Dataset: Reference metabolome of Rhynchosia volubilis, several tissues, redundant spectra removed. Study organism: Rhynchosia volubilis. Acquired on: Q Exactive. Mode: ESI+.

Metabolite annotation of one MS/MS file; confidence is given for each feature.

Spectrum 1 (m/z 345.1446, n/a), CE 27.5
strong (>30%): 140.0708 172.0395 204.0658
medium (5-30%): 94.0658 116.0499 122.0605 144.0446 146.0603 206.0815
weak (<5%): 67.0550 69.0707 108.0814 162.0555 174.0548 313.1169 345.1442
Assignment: Ion C18H21N2O5+; neutral C18H20N2O5, RDBE 10; structure open.
Annotated peaks: m/z 94.0658 C6H8N+; m/z 116.0499 C8H6N+; m/z 122.0605 C7H8NO+; m/z 140.0708 C7H10NO2+; m/z 144.0446 C9H6NO+; m/z 146.0603 C9H8NO+; m/z 162.0555 C9H8NO2+; m/z 172.0395 C10H6NO2+; m/z 174.0548 C10H8NO2+; m/z 204.0658 C11H10NO3+; m/z 206.0815 C11H12NO3+; m/z 345.1442 precursor

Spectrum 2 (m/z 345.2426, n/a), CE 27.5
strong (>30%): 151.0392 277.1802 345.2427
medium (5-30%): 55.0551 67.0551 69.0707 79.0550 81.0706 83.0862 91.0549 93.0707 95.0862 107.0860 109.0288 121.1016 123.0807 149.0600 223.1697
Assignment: Ion formula C22H33O3+; adduct and structure open.
Annotated peaks: m/z 55.0551 C4H7+; m/z 67.0551 C5H7+; m/z 69.0707 C5H9+; m/z 79.0550 C6H7+; m/z 81.0706 C6H9+; m/z 83.0862 C6H11+; m/z 91.0549 C7H7+; m/z 93.0707 C7H9+; m/z 95.0862 C7H11+; m/z 107.0860 C8H11+; m/z 109.0288 C6H5O2+; m/z 121.1016 C9H13+; m/z 123.0807 C8H11O+; m/z 149.0600 C9H9O2+; m/z 151.0392 C8H7O3+; m/z 223.1697 C14H23O2+; m/z 277.1802 C17H25O3+; m/z 345.2427 precursor

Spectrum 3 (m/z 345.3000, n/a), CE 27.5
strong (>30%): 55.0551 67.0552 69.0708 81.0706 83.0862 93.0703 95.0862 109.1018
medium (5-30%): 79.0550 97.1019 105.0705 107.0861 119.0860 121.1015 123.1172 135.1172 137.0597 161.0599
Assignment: Ion formula C20H41O4+; adduct and structure open.
Annotated peaks: m/z 55.0551 C4H7+; m/z 67.0552 C5H7+; m/z 69.0708 C5H9+; m/z 79.0550 C6H7+; m/z 81.0706 C6H9+; m/z 83.0862 C6H11+; m/z 93.0703 C7H9+; m/z 95.0862 C7H11+; m/z 97.1019 C7H13+; m/z 105.0705 C8H9+; m/z 107.0861 C8H11+; m/z 109.1018 C8H13+; m/z 119.0860 C9H11+; m/z 121.1015 C9H13+; m/z 123.1172 C9H15+; m/z 135.1172 C10H15+

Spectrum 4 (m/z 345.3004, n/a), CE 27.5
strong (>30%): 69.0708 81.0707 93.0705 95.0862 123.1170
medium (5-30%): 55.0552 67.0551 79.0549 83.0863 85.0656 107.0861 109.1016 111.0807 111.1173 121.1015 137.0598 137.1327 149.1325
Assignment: Ion formula C20H41O4+; adduct and structure open.
Annotated peaks: m/z 55.0552 C4H7+; m/z 67.0551 C5H7+; m/z 69.0708 C5H9+; m/z 79.0549 C6H7+; m/z 81.0707 C6H9+; m/z 83.0863 C6H11+; m/z 85.0656 C5H9O+; m/z 93.0705 C7H9+; m/z 95.0862 C7H11+; m/z 107.0861 C8H11+; m/z 109.1016 C8H13+; m/z 111.0807 C7H11O+; m/z 111.1173 C8H15+; m/z 121.1015 C9H13+; m/z 123.1170 C9H15+; m/z 137.1327 C10H17+; m/z 149.1325 C11H17+

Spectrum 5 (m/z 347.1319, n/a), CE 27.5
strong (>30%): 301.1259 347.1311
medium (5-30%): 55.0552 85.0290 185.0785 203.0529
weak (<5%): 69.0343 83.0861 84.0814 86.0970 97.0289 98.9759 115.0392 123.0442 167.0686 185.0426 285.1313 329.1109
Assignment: Ion C13H24NaO9+, likely [M+Na]+ of C13H24O9; structure open.
Annotated peaks: m/z 55.0552 C4H7+; m/z 69.0343 C4H5O+; m/z 83.0861 C6H11+; m/z 85.0290 C4H5O2+; m/z 97.0289 C5H5O2+; m/z 115.0392 C5H7O3+; m/z 123.0442 C7H7O2+; m/z 185.0426 C6H10NaO5+; m/z 185.0785 C7H14NaO4+; m/z 203.0529 C6H12NaO6+; m/z 285.1313 C12H22NaO6+; m/z 301.1259 C12H22NaO7+; m/z 347.1311 precursor

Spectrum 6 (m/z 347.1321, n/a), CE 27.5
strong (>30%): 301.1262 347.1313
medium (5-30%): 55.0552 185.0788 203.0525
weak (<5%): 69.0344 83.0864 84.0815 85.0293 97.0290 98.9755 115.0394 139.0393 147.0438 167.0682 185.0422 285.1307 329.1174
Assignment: Ion C13H24NaO9+, likely [M+Na]+ of C13H24O9; structure open.
Annotated peaks: m/z 55.0552 C4H7+; m/z 69.0344 C4H5O+; m/z 83.0864 C6H11+; m/z 85.0293 C4H5O2+; m/z 97.0290 C5H5O2+; m/z 115.0394 C5H7O3+; m/z 185.0422 C6H10NaO5+; m/z 185.0788 C7H14NaO4+; m/z 203.0525 C6H12NaO6+; m/z 285.1307 C12H22NaO6+; m/z 301.1262 C12H22NaO7+; m/z 347.1313 precursor

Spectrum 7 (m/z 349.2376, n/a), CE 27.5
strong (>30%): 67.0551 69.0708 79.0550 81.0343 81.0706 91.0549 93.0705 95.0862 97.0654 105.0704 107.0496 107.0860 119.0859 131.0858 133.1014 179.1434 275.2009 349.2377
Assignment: Ion formula C21H33O4+; adduct and structure open.
Possible structures for C21H34O5 [M+H-H2O]+ (probability): CCC=CCC1C(=O)C=CC1CCCCCCCC(=O)OCC(O)CO 38%; not listed 62%
Annotated peaks: m/z 67.0551 C5H7+; m/z 69.0708 C5H9+; m/z 79.0550 C6H7+; m/z 81.0343 C5H5O+; m/z 81.0706 C6H9+; m/z 91.0549 C7H7+; m/z 93.0705 C7H9+; m/z 95.0862 C7H11+; m/z 97.0654 C6H9O+; m/z 105.0704 C8H9+; m/z 107.0496 C7H7O+; m/z 107.0860 C8H11+; m/z 119.0859 C9H11+; m/z 131.0858 C10H11+; m/z 133.1014 C10H13+; m/z 179.1434 C12H19O+; m/z 275.2009 C18H27O2+; m/z 349.2377 precursor

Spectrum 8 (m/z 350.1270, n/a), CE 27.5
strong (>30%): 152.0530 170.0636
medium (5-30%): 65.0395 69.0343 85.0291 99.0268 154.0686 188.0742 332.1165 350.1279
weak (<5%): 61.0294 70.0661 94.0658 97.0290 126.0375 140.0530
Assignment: Ion C14H24NO7S+, likely [M+H]+ of C14H23NO7S; structure open.
Annotated peaks: m/z 65.0395 C5H5+; m/z 69.0343 C4H5O+; m/z 85.0291 C4H5O2+; m/z 97.0290 C5H5O2+; m/z 99.0268 C5H7S+; m/z 152.0530 C8H10NS+; m/z 154.0686 C8H12NS+; m/z 170.0636 C8H12NOS+; m/z 188.0742 C8H14NO2S+; m/z 332.1165 C14H22NO6S+; m/z 350.1279 precursor

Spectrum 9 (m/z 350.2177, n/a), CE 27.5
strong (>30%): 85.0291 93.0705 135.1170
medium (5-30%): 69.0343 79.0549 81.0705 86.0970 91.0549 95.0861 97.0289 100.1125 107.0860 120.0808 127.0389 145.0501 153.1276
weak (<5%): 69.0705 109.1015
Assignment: Ion C16H32NO7+, likely [M+NH4]+ of C16H28O7; structure open. Class: Prenol lipids.
Annotated peaks: m/z 69.0343 C4H5O+; m/z 69.0705 C5H9+; m/z 79.0549 C6H7+; m/z 81.0705 C6H9+; m/z 85.0291 C4H5O2+; m/z 91.0549 C7H7+; m/z 93.0705 C7H9+; m/z 95.0861 C7H11+; m/z 97.0289 C5H5O2+; m/z 107.0860 C8H11+; m/z 109.1015 C8H13+; m/z 127.0389 C6H7O3+; m/z 135.1170 C10H15+; m/z 145.0501 C6H9O4+; m/z 153.1276 C10H17O+

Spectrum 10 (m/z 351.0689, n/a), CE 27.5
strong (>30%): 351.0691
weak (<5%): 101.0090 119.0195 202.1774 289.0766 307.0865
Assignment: Unknown.

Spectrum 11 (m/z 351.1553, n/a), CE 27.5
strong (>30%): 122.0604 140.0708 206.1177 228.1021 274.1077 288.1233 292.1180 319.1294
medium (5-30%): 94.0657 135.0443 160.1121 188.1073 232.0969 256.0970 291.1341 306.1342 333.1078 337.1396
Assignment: Ion formula C17H23N2O6+; adduct and structure open.
Annotated peaks: m/z 94.0657 C6H8N+; m/z 122.0604 C7H8NO+; m/z 135.0443 C8H7O2+; m/z 140.0708 C7H10NO2+; m/z 160.1121 C11H14N+; m/z 188.1073 C12H14NO+; m/z 206.1177 C12H16NO2+; m/z 228.1021 C14H14NO2+; m/z 232.0969 C13H14NO3+; m/z 256.0970 C15H14NO3+; m/z 274.1077 C15H16NO4+; m/z 288.1233 C16H18NO4+; m/z 291.1341 C15H19N2O4+; m/z 292.1180 C15H18NO5+; m/z 306.1342 C16H20NO5+; m/z 319.1294 C16H19N2O5+; m/z 337.1396 C16H21N2O6+

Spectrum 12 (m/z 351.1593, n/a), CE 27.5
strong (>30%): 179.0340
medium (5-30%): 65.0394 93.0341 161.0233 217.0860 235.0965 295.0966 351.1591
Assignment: Tentative composition C22H23O4+.
Annotated peaks: m/z 65.0394 C5H5+; m/z 93.0341 C6H5O+; m/z 161.0233 C9H5O3+; m/z 179.0340 C9H7O4+; m/z 217.0860 C13H13O3+; m/z 235.0965 C13H15O4+; m/z 295.0966 C18H15O4+; m/z 351.1591 precursor
